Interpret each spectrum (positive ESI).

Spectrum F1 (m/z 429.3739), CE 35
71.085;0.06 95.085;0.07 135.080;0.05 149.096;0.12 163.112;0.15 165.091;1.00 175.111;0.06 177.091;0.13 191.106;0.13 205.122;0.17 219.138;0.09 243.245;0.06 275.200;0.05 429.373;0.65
Composition C29H49O2+; not identified further. Estimated probability 0.99. Observed at 5.5 min.
Possible structures (probability): Cc1c(C)c2c(c(C)c1O)C=CC(C)(CCCC(C)CCCC(C)CCCC(C)C)O2 as [M+H]+ 0.12 | Tocopherylquinone, CC1=C(C)C(=O)C(CCC(C)(O)CCCC(C)CCCC(C)CCCC(C)C)=C(C)C1=O as [M+H-H2O]+ 0.09 | Cc1c(C)c2c(c(C)c1O)CCC(C)(CCCC(C)CCCC(C)CCCC(C)(C)O)O2 as [M+H-H2O]+ 0.04 | 13-hydroxy-alpha-tocopherol, Cc1c(C)c2c(c(C)c1O)CCC(C)(CCCC(C)CCCC(C)CCCC(C)CO)O2 as [M+H-H2O]+ 0.03 | none of these 0.72
Assigned peaks: m/z 429.373 precursor | m/z 275.200 C18H27O2+ | m/z 219.138 C14H19O2+ | m/z 205.122 C13H17O2+ | m/z 191.106 C12H15O2+ | m/z 177.091 C11H13O2+ | m/z 175.111 C12H15O+ | m/z 165.091 C10H13O2+ | m/z 163.112 C11H15O+ | m/z 149.096 C10H13O+ | m/z 135.080 C9H11O+ | m/z 95.085 C7H11+ | m/z 71.085 C5H11+

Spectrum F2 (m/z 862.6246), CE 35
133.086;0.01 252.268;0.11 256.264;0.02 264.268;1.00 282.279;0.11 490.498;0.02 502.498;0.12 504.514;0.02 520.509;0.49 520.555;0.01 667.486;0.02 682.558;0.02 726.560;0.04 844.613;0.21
[M+H]+ of Hex2Cer 18:1;O2/16:0, C46H87NO13; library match, given at the level the spectrum supports. Double-bond positions are not determined. Observed at 6.4 min.
Assigned peaks: m/z 520.509 C34H66NO2+ | m/z 504.514 C34H66NO+ | m/z 502.498 C34H64NO+ | m/z 490.498 C33H64NO+ | m/z 282.279 C18H36NO+ | m/z 264.268 C18H34N+ | m/z 256.264 C16H34NO+ | m/z 252.268 C17H34N+

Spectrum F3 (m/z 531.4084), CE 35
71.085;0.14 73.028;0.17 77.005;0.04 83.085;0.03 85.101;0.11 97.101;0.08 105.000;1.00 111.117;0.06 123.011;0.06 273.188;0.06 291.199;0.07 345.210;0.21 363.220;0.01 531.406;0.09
Composition C30H59O5S+; not identified further. Estimated probability 1.00. Observed at 5.7 min.
Assigned peaks: m/z 531.406 precursor | m/z 345.210 C18H33O4S+ | m/z 291.199 C15H31O3S+ | m/z 273.188 C15H29O2S+ | m/z 123.011 C3H7O3S+ | m/z 111.117 C8H15+ | m/z 105.000 C3H5O2S+ | m/z 97.101 C7H13+ | m/z 85.101 C6H13+ | m/z 77.005 C2H5OS+ | m/z 73.028 C3H5O2+ | m/z 71.085 C5H11+

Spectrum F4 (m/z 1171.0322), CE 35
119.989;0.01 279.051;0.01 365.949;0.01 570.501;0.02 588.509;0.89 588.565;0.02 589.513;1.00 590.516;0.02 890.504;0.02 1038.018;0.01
Unassigned. Observed at 6.3 min.

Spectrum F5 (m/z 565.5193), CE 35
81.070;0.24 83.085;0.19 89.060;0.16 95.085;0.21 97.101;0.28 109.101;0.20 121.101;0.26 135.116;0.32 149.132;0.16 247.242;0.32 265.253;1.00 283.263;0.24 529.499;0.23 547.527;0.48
Composition C36H69O4+; not identified further. Likely class: Fatty Acyls. Estimated probability 1.00. Observed at 6.2 min.
Assigned peaks: m/z 529.499 C36H65O2+ (loss of 2 H2O) | m/z 283.263 C18H35O2+ | m/z 265.253 C18H33O+ | m/z 247.242 C18H31+ | m/z 149.132 C11H17+ | m/z 135.116 C10H15+ | m/z 121.101 C9H13+ | m/z 109.101 C8H13+ | m/z 97.101 C7H13+ | m/z 95.085 C7H11+ | m/z 83.085 C6H11+ | m/z 81.070 C6H9+

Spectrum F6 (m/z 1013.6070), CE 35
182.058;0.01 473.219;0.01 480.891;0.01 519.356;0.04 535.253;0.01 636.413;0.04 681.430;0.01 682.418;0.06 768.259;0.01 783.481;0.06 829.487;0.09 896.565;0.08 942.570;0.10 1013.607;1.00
Unknown. Observed at 4.2 min.

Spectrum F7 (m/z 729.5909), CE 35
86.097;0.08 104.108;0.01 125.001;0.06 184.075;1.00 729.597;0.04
[M+H]+ of SM 36:2;O2, C41H81N2O6P. Estimated probability 0.97. Observed at 6.6 min.
Assigned peaks: m/z 729.597 precursor | m/z 184.075 C12H10NO+ | m/z 125.001 C2H6O4P+ | m/z 86.097 C5H12N+

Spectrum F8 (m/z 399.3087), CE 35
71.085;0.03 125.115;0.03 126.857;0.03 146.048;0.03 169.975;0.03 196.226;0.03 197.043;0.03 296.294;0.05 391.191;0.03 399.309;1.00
Unknown. Observed at 4.7 min.

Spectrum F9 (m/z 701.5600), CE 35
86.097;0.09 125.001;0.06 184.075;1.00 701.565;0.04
[M+H]+ of SM 34:2;O2, C39H77N2O6P. Estimated probability 0.97. Observed at 5.5 min.
Assigned peaks: m/z 701.565 precursor | m/z 184.075 C12H10NO+ | m/z 125.001 C2H6O4P+ | m/z 86.097 C5H12N+

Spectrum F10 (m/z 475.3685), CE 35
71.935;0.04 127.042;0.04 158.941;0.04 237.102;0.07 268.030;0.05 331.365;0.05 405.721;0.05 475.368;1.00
Not annotated. Observed at 4.4 min.

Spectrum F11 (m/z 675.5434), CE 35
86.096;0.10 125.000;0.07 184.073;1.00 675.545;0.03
Likely formula C37H75N2O6P ([M+H]+, ion C37H76N2O6P+). Estimated probability 0.96. Observed at 5.3 min.
Assigned peaks: m/z 675.545 precursor | m/z 184.073 C5H15NO4P+ | m/z 125.000 C2H6O4P+ | m/z 86.096 C5H12N+

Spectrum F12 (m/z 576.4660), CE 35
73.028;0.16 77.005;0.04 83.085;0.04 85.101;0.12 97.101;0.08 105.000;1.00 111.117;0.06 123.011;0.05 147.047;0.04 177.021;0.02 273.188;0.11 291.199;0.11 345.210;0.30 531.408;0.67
Likely formula C32H62O5S ([M+NH4]+, ion C32H66NO5S+). Estimated probability 0.95. Observed at 5.7 min.
Assigned peaks: m/z 531.408 C30H59O5S+ (loss of C2H7N) | m/z 291.199 C15H31O3S+ | m/z 273.188 C15H29O2S+ | m/z 147.047 C6H11O2S+ | m/z 123.011 C3H7O3S+ | m/z 111.117 C8H15+ | m/z 105.000 C3H5O2S+ | m/z 97.101 C7H13+ | m/z 85.101 C6H13+ | m/z 83.085 C6H11+ | m/z 73.028 C3H5O2+

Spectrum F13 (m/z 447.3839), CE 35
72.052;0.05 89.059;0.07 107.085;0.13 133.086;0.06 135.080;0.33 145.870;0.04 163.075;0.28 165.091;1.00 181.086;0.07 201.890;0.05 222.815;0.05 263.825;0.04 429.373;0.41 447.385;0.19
Composition C29H51O3+; not identified further. Estimated probability 1.00. Observed at 6.3 min.
Assigned peaks: m/z 447.385 precursor | m/z 429.373 C29H49O2+ (loss of H2O) | m/z 181.086 C10H13O3+ | m/z 165.091 C10H13O2+ | m/z 163.075 C10H11O2+ | m/z 135.080 C9H11O+ | m/z 107.085 C8H11+

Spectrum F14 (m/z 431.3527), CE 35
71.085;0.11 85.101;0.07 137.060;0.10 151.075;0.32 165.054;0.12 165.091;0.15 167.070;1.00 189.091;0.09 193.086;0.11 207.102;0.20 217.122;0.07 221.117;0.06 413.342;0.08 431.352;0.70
Composition C28H47O3+; not identified further. Estimated probability 0.99. Observed at 5.6 min.
Assigned peaks: m/z 431.352 precursor | m/z 413.342 C28H45O2+ (loss of H2O) | m/z 221.117 C13H17O3+ | m/z 217.122 C14H17O2+ | m/z 207.102 C12H15O3+ | m/z 193.086 C11H13O3+ | m/z 189.091 C12H13O2+ | m/z 167.070 C9H11O3+ | m/z 165.091 C10H13O2+ | m/z 165.054 C9H9O3+ | m/z 151.075 C9H11O2+ | m/z 137.060 C8H9O2+ | m/z 85.101 C6H13+ | m/z 71.085 C5H11+

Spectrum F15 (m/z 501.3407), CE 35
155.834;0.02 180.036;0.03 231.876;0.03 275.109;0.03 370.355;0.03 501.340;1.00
No annotation. Observed at 4.8 min.

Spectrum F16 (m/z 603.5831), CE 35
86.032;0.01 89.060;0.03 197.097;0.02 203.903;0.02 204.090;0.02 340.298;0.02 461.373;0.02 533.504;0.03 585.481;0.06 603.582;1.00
Unknown. Observed at 4.5 min.

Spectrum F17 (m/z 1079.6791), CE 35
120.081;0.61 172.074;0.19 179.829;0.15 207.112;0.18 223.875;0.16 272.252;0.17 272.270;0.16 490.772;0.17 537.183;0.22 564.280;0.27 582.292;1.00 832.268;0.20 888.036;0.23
No confident match or formula. Observed at 4.6 min.

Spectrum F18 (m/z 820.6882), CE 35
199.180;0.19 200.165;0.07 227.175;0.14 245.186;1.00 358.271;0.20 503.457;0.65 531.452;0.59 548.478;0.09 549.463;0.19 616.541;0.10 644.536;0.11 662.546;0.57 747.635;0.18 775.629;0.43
No confident match or formula. Observed at 6.6 min.

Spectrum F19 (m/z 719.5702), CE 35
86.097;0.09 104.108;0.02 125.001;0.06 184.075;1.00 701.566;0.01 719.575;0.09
Likely formula C39H79N2O7P ([M+H]+, ion C39H80N2O7P+). Estimated probability 0.91. Observed at 6.1 min.
Assigned peaks: m/z 719.575 precursor | m/z 184.075 C12H10NO+ | m/z 125.001 C2H6O4P+ | m/z 86.097 C5H12N+

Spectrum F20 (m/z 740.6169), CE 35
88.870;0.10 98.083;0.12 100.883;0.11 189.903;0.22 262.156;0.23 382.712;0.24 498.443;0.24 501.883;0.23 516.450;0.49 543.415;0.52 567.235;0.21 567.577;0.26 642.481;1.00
Unassigned. Observed at 4.9 min.

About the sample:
Source: Homo sapiens
Instrument: Obitrap ID-X Tribrid
Time: 834 days post-mortem
Clinical group: deceased body donor
Method: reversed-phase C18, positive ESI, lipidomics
Decomposition stage: Skeletonised
Material: tibial bone
Title: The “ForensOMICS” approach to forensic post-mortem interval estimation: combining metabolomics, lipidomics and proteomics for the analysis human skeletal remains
